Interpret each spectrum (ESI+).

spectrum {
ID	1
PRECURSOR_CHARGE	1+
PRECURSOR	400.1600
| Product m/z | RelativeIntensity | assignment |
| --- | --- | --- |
| 259.0965 | 283 | C15H15O4+ |
| 273.1109 | 454 |  |
| 301.1071 | 568 | C17H17O5+ |
| 319.0789 | 298 |  |
| 319.1170 | 754 | C17H19O6+ |
| 337.0900 | 314 |  |
| 337.1279 | 457 | C17H21O7+ |
| 347.1120 | 572 | C18H19O7+ |
| 365.1231 | 999 | C18H21O8+ |
| 383.1389 | 497 |  |
}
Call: Likely formula C18H22O9 ([M+NH4]+, ion C18H26NO9+). Elutes at 3.5 min.

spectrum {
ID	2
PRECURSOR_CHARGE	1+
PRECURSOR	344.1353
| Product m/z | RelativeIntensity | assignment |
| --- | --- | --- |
| 109.0650 | 434 | C7H9O+ |
| 147.0806 | 473 | C10H11O+ |
| 173.0964 | 483 | C12H13O+ |
| 235.0961 | 494 | C13H15O4+ |
| 263.0913 | 618 | C14H15O5+ |
| 263.1274 | 530 |  |
| 281.1014 | 648 | C14H17O6+ |
| 291.1219 | 671 |  |
| 309.0966 | 999 | C15H17O7+ |
| 309.1325 | 716 |  |
}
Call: Ion formula C15H22NO8+; adduct and structure open. Elutes at 3.5 min.

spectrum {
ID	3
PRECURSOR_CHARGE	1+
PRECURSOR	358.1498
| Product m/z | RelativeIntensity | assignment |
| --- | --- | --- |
| 109.0646 | 426 | C7H9O+ |
| 189.0933 | 614 |  |
| 231.1009 | 711 | C14H15O3+ |
| 277.1066 | 856 | C15H17O5+ |
| 277.1444 | 425 |  |
| 295.1177 | 721 | C15H19O6+ |
| 305.1005 | 659 |  |
| 305.1370 | 451 |  |
| 323.1123 | 999 | C16H19O7+ |
| 341.1194 | 688 |  |
}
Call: Likely formula C16H20O8 ([M+NH4]+, ion C16H24NO8+). Elutes at 3.7 min.

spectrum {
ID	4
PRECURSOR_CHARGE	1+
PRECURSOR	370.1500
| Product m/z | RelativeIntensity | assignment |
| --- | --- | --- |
| 215.1074 | 398 | C14H15O2+ |
| 243.1016 | 457 | C15H15O3+ |
| 261.1117 | 495 | C15H17O4+ |
| 289.1068 | 765 | C16H17O5+ |
| 307.1180 | 811 | C16H19O6+ |
| 317.1014 | 411 | C17H17O6+ |
| 317.1386 | 395 |  |
| 335.1135 | 999 | C17H19O7+ |
| 335.1483 | 447 |  |
| 353.1212 | 785 |  |
}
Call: Ion formula C17H24NO8+; adduct and structure open. Elutes at 3.8 min.

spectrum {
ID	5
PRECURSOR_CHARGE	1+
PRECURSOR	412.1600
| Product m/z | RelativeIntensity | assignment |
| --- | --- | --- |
| 215.1069 | 414 | C14H15O2+ |
| 285.1124 | 437 | C17H17O4+ |
| 303.1226 | 538 | C17H19O5+ |
| 313.1066 | 465 | C18H17O5+ |
| 331.1176 | 999 | C18H19O6+ |
| 331.1539 | 399 |  |
| 349.1289 | 849 | C18H21O7+ |
| 359.1105 | 607 |  |
| 377.1218 | 961 | C19H21O8+ |
| 395.1333 | 957 | C19H23O9+ |
}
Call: Likely formula C19H22O9 ([M+NH4]+, ion C19H26NO9+). Elutes at 3.8 min.

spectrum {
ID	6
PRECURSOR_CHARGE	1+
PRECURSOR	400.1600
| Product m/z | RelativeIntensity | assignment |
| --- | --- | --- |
| 273.1119 | 519 | C16H17O4+ |
| 301.1075 | 401 | C17H17O5+ |
| 319.1173 | 734 | C17H19O6+ |
| 319.1553 | 357 |  |
| 337.1280 | 493 | C17H21O7+ |
| 347.1122 | 586 | C18H19O7+ |
| 347.1501 | 408 |  |
| 365.1237 | 999 | C18H21O8+ |
| 383.1339 | 516 | C18H23O9+ |
| 400.1568 | 354 | C18H26NO9+ precursor |
}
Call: Ion formula C18H26NO9+; adduct and structure open. Elutes at 3.9 min.

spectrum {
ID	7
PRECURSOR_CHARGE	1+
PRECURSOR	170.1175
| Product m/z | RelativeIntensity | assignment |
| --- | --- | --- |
| 83.0856 | 637 | C6H11+ |
| 97.0076 | 609 |  |
| 97.1012 | 999 | C7H13+ |
| 107.0855 | 903 | C8H11+ |
| 124.1121 | 486 | C8H14N+ |
| 125.0961 | 962 | C8H13O+ |
| 130.0079 | 559 |  |
| 135.0804 | 416 | C9H11O+ |
| 148.0184 | 899 |  |
| 170.1175 | 633 | C9H16NO2+ precursor |
}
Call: Ion formula C9H16NO2+; adduct and structure open. Elutes at 4.1 min.

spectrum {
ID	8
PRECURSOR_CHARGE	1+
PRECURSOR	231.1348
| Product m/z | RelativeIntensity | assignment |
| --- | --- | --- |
| 107.0856 | 95 | C8H11+ |
| 135.0805 | 100 | C9H11O+ |
| 156.1020 | 752 | C8H14NO2+ |
| 174.1127 | 317 | C8H16NO3+ |
| 185.1285 | 999 | C9H17N2O2+ |
| 186.1319 | 141 |  |
| 208.9550 | 794 |  |
| 213.1240 | 139 | C10H17N2O3+ |
| 226.9657 | 242 |  |
| 231.1341 | 237 | C10H19N2O4+ precursor |
}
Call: Likely formula C10H18N2O4 ([M+H]+, ion C10H19N2O4+). Class: Carboxylic acids and derivatives. Elutes at 4.2 min.

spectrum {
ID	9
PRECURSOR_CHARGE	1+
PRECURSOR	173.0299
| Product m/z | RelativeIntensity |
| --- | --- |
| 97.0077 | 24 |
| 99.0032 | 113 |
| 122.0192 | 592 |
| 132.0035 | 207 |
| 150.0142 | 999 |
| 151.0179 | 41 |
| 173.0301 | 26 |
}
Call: No annotation. Elutes at 4.2 min.

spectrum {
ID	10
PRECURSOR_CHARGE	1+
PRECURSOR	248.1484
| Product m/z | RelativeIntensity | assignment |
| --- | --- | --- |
| 107.0855 | 576 | C8H11+ |
| 135.0805 | 614 | C9H11O+ |
| 139.0755 | 168 | C8H11O2+ |
| 153.0911 | 904 | C9H13O2+ |
| 163.0754 | 291 | C10H11O2+ |
| 167.1067 | 999 | C10H15O2+ |
| 181.0856 | 339 | C10H13O3+ |
| 184.9691 | 719 |  |
| 213.1120 | 424 | C11H17O4+ |
| 224.9276 | 276 |  |
}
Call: Likely formula C11H18O5 ([M+NH4]+, ion C11H22NO5+). Elutes at 4.3 min.

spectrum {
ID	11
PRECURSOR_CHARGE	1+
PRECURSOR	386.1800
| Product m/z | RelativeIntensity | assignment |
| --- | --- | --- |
| 95.0492 | 367 | C6H7O+ |
| 259.1323 | 367 | C16H19O3+ |
| 287.1271 | 533 | C17H19O4+ |
| 305.1376 | 842 | C17H21O5+ |
| 323.1115 | 561 | C16H19O7+ |
| 323.1488 | 474 | C17H23O6+ |
| 333.1327 | 824 | C18H21O6+ |
| 351.1077 | 377 |  |
| 351.1449 | 999 | C18H23O7+ |
| 369.1586 | 556 |  |
}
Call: Likely formula C18H24O8 ([M+NH4]+, ion C18H28NO8+). Elutes at 4.5 min.

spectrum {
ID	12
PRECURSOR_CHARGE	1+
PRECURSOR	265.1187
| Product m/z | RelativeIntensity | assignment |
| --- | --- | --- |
| 105.0699 | 999 | C8H9+ |
| 148.0755 | 695 | C9H10NO+ |
| 176.1068 | 232 | C11H14NO+ |
| 182.0493 | 167 |  |
| 190.0863 | 696 | C11H12NO2+ |
| 208.0969 | 411 | C11H14NO3+ |
| 214.9724 | 157 |  |
| 219.1134 | 833 | C12H15N2O2+ |
| 247.1071 | 151 | C13H15N2O3+ |
| 265.1168 | 364 | C13H17N2O4+ precursor |
}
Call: Likely formula C13H16N2O4 ([M+H]+, ion C13H17N2O4+). Class: Carboxylic acids and derivatives. Elutes at 4.7 min.
Possible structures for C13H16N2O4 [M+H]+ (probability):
O=C(O)CNC(=O)CC(=O)NCCc1ccccc1 (in silico) (22%)
something else (78%)

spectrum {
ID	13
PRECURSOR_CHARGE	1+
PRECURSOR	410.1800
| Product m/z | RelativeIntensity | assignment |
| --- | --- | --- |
| 283.1321 | 443 | C18H19O3+ |
| 287.1279 | 542 | C17H19O4+ |
| 301.1427 | 513 | C18H21O4+ |
| 311.1270 | 559 | C19H19O4+ |
| 329.1379 | 860 | C19H21O5+ |
| 347.1488 | 830 | C19H23O6+ |
| 357.1321 | 549 | C20H21O6+ |
| 365.1615 | 536 |  |
| 375.1437 | 999 | C20H23O7+ |
| 393.1552 | 925 | C20H25O8+ |
}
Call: Likely formula C20H24O8 ([M+NH4]+, ion C20H28NO8+). Elutes at 5.0 min.

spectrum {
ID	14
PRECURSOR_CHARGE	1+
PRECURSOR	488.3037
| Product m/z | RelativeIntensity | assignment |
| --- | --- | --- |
| 87.0442 | 934 | C4H7O2+ |
| 89.0598 | 999 | C4H9O2+ |
| 95.0492 | 121 | C6H7O+ |
| 125.0596 | 54 | C7H9O2+ |
| 131.0701 | 169 | C6H11O3+ |
| 133.0861 | 666 | C6H13O3+ |
| 175.0963 | 150 | C8H15O4+ |
| 177.1126 | 275 | C8H17O4+ |
| 447.3445 | 130 |  |
| 488.3058 | 169 | C21H46NO11+ precursor |
}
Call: Likely formula C21H42O11 ([M+NH4]+, ion C21H46NO11+). Elutes at 5.0 min.
Possible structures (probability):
OCCOCCOCCOCCOCCOCCOCCOCCOCCOCC1CO1 as [M+NH4]+ (11%)
COCCOCCOCCOCCOCCOCCOCCOCCOCCC(=O)OC as [M+NH4]+ (9%)
NCOCCOCCOCCOCCOCCOCCOCCOCCOCCOCCO as [M+H]+ (5%)
something else (75%)

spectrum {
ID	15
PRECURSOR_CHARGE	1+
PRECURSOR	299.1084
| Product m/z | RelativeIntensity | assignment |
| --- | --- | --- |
| 105.0700 | 34 | C8H9+ |
| 107.0855 | 44 | C8H11+ |
| 119.0854 | 35 | C9H11+ |
| 121.1012 | 36 | C9H13+ |
| 127.0367 | 39 | C4H8NaO3+ |
| 195.0629 | 182 | C8H12NaO4+ |
| 213.0737 | 385 | C8H14NaO5+ |
| 219.1379 | 38 |  |
| 265.1065 | 39 |  |
| 299.1095 | 999 | C12H20NaO7+ precursor |
}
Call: Likely formula C12H20O7 ([M+Na]+, ion C12H20NaO7+). Elutes at 5.0 min.
Possible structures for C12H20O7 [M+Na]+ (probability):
3R-[3R-(3R-Hydroxybutyryloxy)-butyryloxy)buteric acid, CC(O)CC(=O)OC(C)CC(=O)OC(C)CC(=O)O (49%)
something else (51%)

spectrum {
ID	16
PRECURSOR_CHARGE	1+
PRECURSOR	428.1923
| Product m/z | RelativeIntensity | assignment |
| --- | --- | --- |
| 89.0598 | 438 | C4H9O2+ |
| 301.1433 | 448 | C18H21O4+ |
| 319.1180 | 449 | C17H19O6+ |
| 329.1393 | 815 | C19H21O5+ |
| 333.1316 | 404 |  |
| 347.1485 | 791 | C19H23O6+ |
| 365.1621 | 691 |  |
| 375.1434 | 992 | C20H23O7+ |
| 393.1535 | 999 | C20H25O8+ |
| 411.1696 | 599 |  |
}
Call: Likely formula C20H26O9 ([M+NH4]+, ion C20H30NO9+). Elutes at 5.1 min.

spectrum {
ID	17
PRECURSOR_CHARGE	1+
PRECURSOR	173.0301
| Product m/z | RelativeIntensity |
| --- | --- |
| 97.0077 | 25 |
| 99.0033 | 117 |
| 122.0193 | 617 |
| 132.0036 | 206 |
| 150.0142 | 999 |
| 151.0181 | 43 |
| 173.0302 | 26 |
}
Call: Unknown. Elutes at 5.2 min.

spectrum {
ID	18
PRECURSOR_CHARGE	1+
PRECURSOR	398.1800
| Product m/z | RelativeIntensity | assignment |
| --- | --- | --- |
| 109.0650 | 342 | C7H9O+ |
| 271.1327 | 410 | C17H19O3+ |
| 289.1439 | 360 | C17H21O4+ |
| 299.1269 | 455 | C18H19O4+ |
| 317.1381 | 778 | C18H21O5+ |
| 335.1489 | 618 | C18H23O6+ |
| 345.1331 | 512 | C19H21O6+ |
| 345.1701 | 351 |  |
| 363.1438 | 999 | C19H23O7+ |
| 381.1552 | 761 | C19H25O8+ |
}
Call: Likely formula C19H24O8 ([M+NH4]+, ion C19H28NO8+). Elutes at 5.2 min.

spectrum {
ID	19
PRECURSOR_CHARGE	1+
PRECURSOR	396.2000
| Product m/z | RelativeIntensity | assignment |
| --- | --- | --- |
| 287.1275 | 580 | C17H19O4+ |
| 315.1214 | 565 | C18H19O5+ |
| 315.1585 | 999 | C19H23O4+ |
| 333.1326 | 766 | C18H21O6+ |
| 333.1695 | 586 | C19H25O5+ |
| 343.1541 | 564 | C20H23O5+ |
| 361.1261 | 773 |  |
| 361.1671 | 929 |  |
| 379.1330 | 664 |  |
| 379.1803 | 786 |  |
}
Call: Likely formula C20H26O7 ([M+NH4]+, ion C20H30NO7+). Elutes at 5.3 min.

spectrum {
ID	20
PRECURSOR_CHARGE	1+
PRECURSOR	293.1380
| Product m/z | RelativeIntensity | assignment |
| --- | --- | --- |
| 145.1011 | 242 | C11H13+ |
| 159.0805 | 230 | C11H11O+ |
| 159.1168 | 239 | C12H15+ |
| 187.1120 | 356 | C13H15O+ |
| 201.1273 | 244 | C14H17O+ |
| 229.1225 | 255 | C15H17O2+ |
| 233.1164 | 232 | C14H17O3+ |
| 247.1329 | 240 | C15H19O3+ |
| 275.1289 | 288 | C16H19O4+ |
| 293.1371 | 999 | C16H21O5+ precursor |
}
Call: Ion formula C16H21O5+; adduct and structure open. Elutes at 5.3 min.

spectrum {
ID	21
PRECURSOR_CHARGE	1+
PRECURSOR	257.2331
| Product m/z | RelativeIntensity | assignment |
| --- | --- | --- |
| 114.1026 | 263 | C5H12N3+ |
| 115.0867 | 60 | C5H11N2O+ |
| 197.2013 | 120 | C12H25N2+ |
| 198.1853 | 426 | C12H24NO+ |
| 199.1884 | 63 |  |
| 222.1860 | 39 |  |
| 234.9517 | 338 |  |
| 240.2075 | 291 | C13H26N3O+ |
| 241.2104 | 53 |  |
| 257.2337 | 999 | C13H29N4O+ precursor |
}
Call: Likely formula C13H28N4O ([M+H]+, ion C13H29N4O+). Class: Fatty Acyls. Elutes at 5.3 min.
Possible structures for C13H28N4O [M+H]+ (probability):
CCCCCCCC(=O)NCCCCNC(=N)N (in silico) (19%)
something else (81%)

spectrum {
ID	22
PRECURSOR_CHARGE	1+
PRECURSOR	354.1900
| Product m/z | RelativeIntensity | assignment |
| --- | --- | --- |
| 117.0909 | 387 | C6H13O2+ |
| 173.0964 | 351 | C12H13O+ |
| 273.1479 | 481 | C17H21O3+ |
| 291.1232 | 429 | C16H19O5+ |
| 291.1588 | 484 | C17H23O4+ |
| 309.1335 | 472 | C16H21O6+ |
| 319.1177 | 378 |  |
| 319.1537 | 679 | C18H23O5+ |
| 337.1277 | 505 |  |
| 337.1647 | 999 | C18H25O6+ |
}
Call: Ion formula C18H28NO6+; adduct and structure open. Elutes at 5.4 min.

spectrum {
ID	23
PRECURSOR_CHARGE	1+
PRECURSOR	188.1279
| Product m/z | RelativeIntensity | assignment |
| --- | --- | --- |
| 88.1122 | 423 | C5H14N+ |
| 114.0914 | 763 | C6H12NO+ |
| 119.0341 | 116 |  |
| 124.0149 | 81 |  |
| 147.0804 | 96 |  |
| 148.0184 | 240 |  |
| 156.1022 | 298 | C8H14NO2+ |
| 166.0292 | 589 |  |
| 174.1126 | 526 | C8H16NO3+ |
| 188.1282 | 999 | C9H18NO3+ precursor |
}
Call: Likely formula C9H17NO3 ([M+H]+, ion C9H18NO3+). Elutes at 5.5 min.

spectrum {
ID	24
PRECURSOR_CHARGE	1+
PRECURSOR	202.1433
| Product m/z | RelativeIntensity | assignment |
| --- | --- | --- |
| 83.0857 | 120 | C6H11+ |
| 97.1012 | 384 | C7H13+ |
| 107.0856 | 291 | C8H11+ |
| 124.1120 | 84 | C8H14N+ |
| 125.0961 | 515 | C8H13O+ |
| 135.0804 | 222 | C9H11O+ |
| 142.1227 | 157 | C8H16NO+ |
| 153.0909 | 202 | C9H13O2+ |
| 170.1176 | 999 | C9H16NO2+ |
| 171.1214 | 130 |  |
}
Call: Likely formula C10H19NO3 ([M+H]+, ion C10H20NO3+). Class: Fatty Acyls. Elutes at 5.5 min.
Possible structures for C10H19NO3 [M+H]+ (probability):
methyl 9-amino-9-oxononanoate, COC(=O)CCCCCCCC(N)=O (42%)
10-amino-10-oxodecanoic acid, NC(=O)CCCCCCCCC(=O)O (3%)
8-amino-3,6-dimethyl-8-oxooctanoic acid, CC(CCC(C)CC(=O)O)CC(N)=O (3%)
something else (52%)

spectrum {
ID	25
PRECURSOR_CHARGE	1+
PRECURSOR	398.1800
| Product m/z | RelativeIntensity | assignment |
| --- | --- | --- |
| 275.1274 | 392 | C16H19O4+ |
| 289.1436 | 339 | C17H21O4+ |
| 317.1385 | 809 | C18H21O5+ |
| 317.1747 | 419 |  |
| 335.1490 | 520 | C18H23O6+ |
| 345.1329 | 481 | C19H21O6+ |
| 345.1672 | 484 |  |
| 363.1433 | 999 | C19H23O7+ |
| 363.1826 | 398 |  |
| 381.1540 | 680 | C19H25O8+ |
}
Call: Likely formula C19H24O8 ([M+NH4]+, ion C19H28NO8+). Elutes at 5.6 min.

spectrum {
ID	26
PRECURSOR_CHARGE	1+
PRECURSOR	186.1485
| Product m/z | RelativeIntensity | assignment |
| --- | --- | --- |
| 91.0542 | 243 | C7H7+ |
| 93.0699 | 222 | C7H9+ |
| 95.0855 | 774 | C7H11+ |
| 109.1012 | 815 | C8H13+ |
| 119.0855 | 488 | C9H11+ |
| 134.0964 | 146 | C9H12N+ |
| 137.0960 | 925 | C9H13O+ |
| 138.0994 | 123 |  |
| 154.1226 | 334 | C9H16NO+ |
| 186.1488 | 999 | C10H20NO2+ precursor |
}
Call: Ion formula C10H20NO2+; adduct and structure open. Elutes at 5.8 min.

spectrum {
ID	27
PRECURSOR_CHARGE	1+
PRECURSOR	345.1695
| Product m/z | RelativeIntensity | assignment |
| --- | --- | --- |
| 121.1014 | 69 | C9H13+ |
| 159.0801 | 65 | C11H11O+ |
| 161.0961 | 71 | C11H13O+ |
| 199.1124 | 70 | C14H15O+ |
| 281.1541 | 70 | C19H21O2+ |
| 299.1632 | 160 | C19H23O3+ |
| 311.1487 | 135 |  |
| 327.1586 | 160 | C20H23O4+ |
| 328.1578 | 82 |  |
| 345.1693 | 999 | C20H25O5+ precursor |
}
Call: Ion formula C20H25O5+; adduct and structure open. Elutes at 5.8 min.

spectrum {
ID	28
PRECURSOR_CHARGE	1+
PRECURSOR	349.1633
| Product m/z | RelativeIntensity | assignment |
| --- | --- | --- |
| 171.1171 | 210 | C13H15+ |
| 183.1167 | 201 | C14H15+ |
| 257.1532 | 254 | C17H21O2+ |
| 271.1329 | 215 | C17H19O3+ |
| 285.1476 | 305 | C18H21O3+ |
| 313.0816 | 248 |  |
| 313.1429 | 356 | C19H21O4+ |
| 331.1545 | 381 | C19H23O5+ |
| 332.1530 | 233 |  |
| 349.1634 | 999 | C19H25O6+ precursor |
}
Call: Ion formula C19H25O6+; adduct and structure open. Elutes at 5.8 min.

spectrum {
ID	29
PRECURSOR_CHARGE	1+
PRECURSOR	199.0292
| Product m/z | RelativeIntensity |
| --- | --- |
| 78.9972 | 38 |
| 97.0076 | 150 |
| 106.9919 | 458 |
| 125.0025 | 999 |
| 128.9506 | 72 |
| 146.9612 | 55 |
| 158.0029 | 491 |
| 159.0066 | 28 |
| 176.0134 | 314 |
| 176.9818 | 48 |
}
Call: No confident match or formula. Elutes at 6.0 min.

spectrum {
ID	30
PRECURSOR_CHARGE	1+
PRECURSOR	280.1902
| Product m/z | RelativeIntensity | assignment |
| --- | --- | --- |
| 79.0545 | 96 | C6H7+ |
| 81.0701 | 573 | C6H9+ |
| 109.0649 | 355 | C7H9O+ |
| 112.0755 | 47 | C6H10NO+ |
| 154.1226 | 206 | C9H16NO+ |
| 172.1334 | 122 | C9H18NO2+ |
| 234.9516 | 261 |  |
| 257.9677 | 181 |  |
| 263.1261 | 79 |  |
| 280.1901 | 999 | C16H26NO3+ precursor |
}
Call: Ion formula C16H26NO3+; adduct and structure open. Elutes at 6.0 min.

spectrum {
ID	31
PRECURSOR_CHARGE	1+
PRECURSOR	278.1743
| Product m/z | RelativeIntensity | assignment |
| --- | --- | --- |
| 79.0544 | 109 | C6H7+ |
| 81.0701 | 761 | C6H9+ |
| 82.0734 | 53 |  |
| 107.0856 | 87 | C8H11+ |
| 109.0648 | 430 | C7H9O+ |
| 110.0682 | 42 |  |
| 152.1071 | 130 | C9H14NO+ |
| 153.0914 | 52 | C9H13O2+ |
| 170.1176 | 211 | C9H16NO2+ |
| 278.1747 | 999 | C16H24NO3+ precursor |
}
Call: Ion formula C16H24NO3+; adduct and structure open. Elutes at 6.1 min.

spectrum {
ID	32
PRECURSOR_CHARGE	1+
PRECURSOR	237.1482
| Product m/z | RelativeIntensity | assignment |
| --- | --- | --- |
| 135.0804 | 60 | C9H11O+ |
| 137.0599 | 57 | C8H9O2+ |
| 159.1168 | 286 | C12H15+ |
| 163.0754 | 107 | C10H11O2+ |
| 177.1275 | 108 | C12H17O+ |
| 181.0858 | 159 | C10H13O3+ |
| 196.9613 | 162 |  |
| 214.9725 | 153 |  |
| 219.1382 | 105 | C14H19O2+ |
| 237.1485 | 999 | C14H21O3+ precursor |
}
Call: Likely formula C14H20O3 ([M+H]+, ion C14H21O3+). Elutes at 6.2 min.

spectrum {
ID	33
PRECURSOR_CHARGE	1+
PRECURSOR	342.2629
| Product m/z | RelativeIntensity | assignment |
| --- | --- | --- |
| 81.0702 | 126 | C6H9+ |
| 95.0854 | 48 | C7H11+ |
| 105.0699 | 48 | C8H9+ |
| 123.1168 | 238 | C9H15+ |
| 140.1436 | 124 | C9H18N+ |
| 219.1394 | 48 |  |
| 261.1493 | 50 |  |
| 265.1431 | 48 |  |
| 301.0706 | 79 |  |
| 342.2656 | 999 | C19H36NO4+ precursor |
}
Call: Ion formula C19H36NO4+; adduct and structure open. Elutes at 6.3 min.

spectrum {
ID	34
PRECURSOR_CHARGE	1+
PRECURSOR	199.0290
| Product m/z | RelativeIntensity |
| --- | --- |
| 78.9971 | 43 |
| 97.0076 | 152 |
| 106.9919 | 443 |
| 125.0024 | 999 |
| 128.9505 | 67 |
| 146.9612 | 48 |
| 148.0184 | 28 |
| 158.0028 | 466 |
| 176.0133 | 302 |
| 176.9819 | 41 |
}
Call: Not annotated. Elutes at 6.4 min.

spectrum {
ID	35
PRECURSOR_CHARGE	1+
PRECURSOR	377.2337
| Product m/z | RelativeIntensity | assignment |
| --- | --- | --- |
| 85.0649 | 999 | C5H9O+ |
| 197.1325 | 742 | C15H17+ |
| 215.1432 | 532 | C15H19O+ |
| 239.1795 | 320 | C18H23+ |
| 257.1542 | 369 | C17H21O2+ |
| 257.1898 | 839 | C18H25O+ |
| 281.1890 | 334 | C20H25O+ |
| 299.2000 | 635 | C20H27O2+ |
| 359.2217 | 531 | C22H31O4+ |
| 377.2346 | 601 | C22H33O5+ precursor |
}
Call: Likely formula C22H32O5 ([M+H]+, ion C22H33O5+). Elutes at 6.5 min.

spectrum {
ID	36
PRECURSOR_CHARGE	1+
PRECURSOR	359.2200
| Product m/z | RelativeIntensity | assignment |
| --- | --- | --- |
| 111.0805 | 275 | C7H11O+ |
| 123.0803 | 268 | C8H11O+ |
| 187.1116 | 339 | C13H15O+ |
| 197.1326 | 395 | C15H17+ |
| 199.1120 | 235 | C14H15O+ |
| 211.1478 | 251 | C16H19+ |
| 221.1331 | 227 |  |
| 239.1429 | 500 | C17H19O+ |
| 299.1998 | 267 | C20H27O2+ |
| 359.2224 | 999 | C22H31O4+ precursor |
}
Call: Ion formula C22H31O4+; adduct and structure open. Elutes at 6.5 min.

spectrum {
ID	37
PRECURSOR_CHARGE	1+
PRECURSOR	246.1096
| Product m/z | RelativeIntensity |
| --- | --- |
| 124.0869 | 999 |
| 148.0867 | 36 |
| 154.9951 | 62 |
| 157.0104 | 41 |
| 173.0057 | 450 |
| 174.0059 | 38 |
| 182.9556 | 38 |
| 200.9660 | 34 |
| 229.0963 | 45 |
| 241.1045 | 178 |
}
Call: Ion formula C12H17NNaO3+; adduct and structure open. Another ion of the same compound would help confirm this. Elutes at 6.5 min.

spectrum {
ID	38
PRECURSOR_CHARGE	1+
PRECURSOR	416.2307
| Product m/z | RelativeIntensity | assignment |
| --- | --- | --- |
| 105.0699 | 236 | C8H9+ |
| 122.0963 | 52 | C8H12N+ |
| 148.0755 | 139 | C9H10NO+ |
| 252.1382 | 999 | C17H18NO+ |
| 253.1414 | 210 |  |
| 269.1649 | 170 | C17H21N2O+ |
| 270.1667 | 44 |  |
| 375.2147 | 37 |  |
| 399.2134 | 96 |  |
| 400.2109 | 47 |  |
}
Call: Likely formula C26H29N3O2 ([M+H]+, ion C26H30N3O2+). Class: Benzene and substituted derivatives. Elutes at 6.7 min.
Possible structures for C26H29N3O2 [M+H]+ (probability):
Molleurea A, O=C(NCCc1ccccc1)NCCc1ccccc1C(=O)NCCc1ccccc1 (46%)
NCCc1ccccc1C(=O)NCCc1ccccc1C(=O)NCCc1ccccc1 (in silico) (3%)
NCc1ccccc1CC(=O)NCCc1ccccc1C(=O)NCCc1ccccc1 (in silico) (3%)
something else (48%)

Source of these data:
Source given for the study: environmental samples
Instrument: Q Exactive
Preparation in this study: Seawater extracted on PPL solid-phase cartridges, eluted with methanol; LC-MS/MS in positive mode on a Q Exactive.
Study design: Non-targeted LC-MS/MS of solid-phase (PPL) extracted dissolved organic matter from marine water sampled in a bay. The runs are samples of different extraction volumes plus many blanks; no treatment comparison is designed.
Method: positive mode
Material: seawater dissolved organic matter
Extract: PPL solid-phase extraction
Study: Marine DOM Hawaii K-Bay Survey
Keywords: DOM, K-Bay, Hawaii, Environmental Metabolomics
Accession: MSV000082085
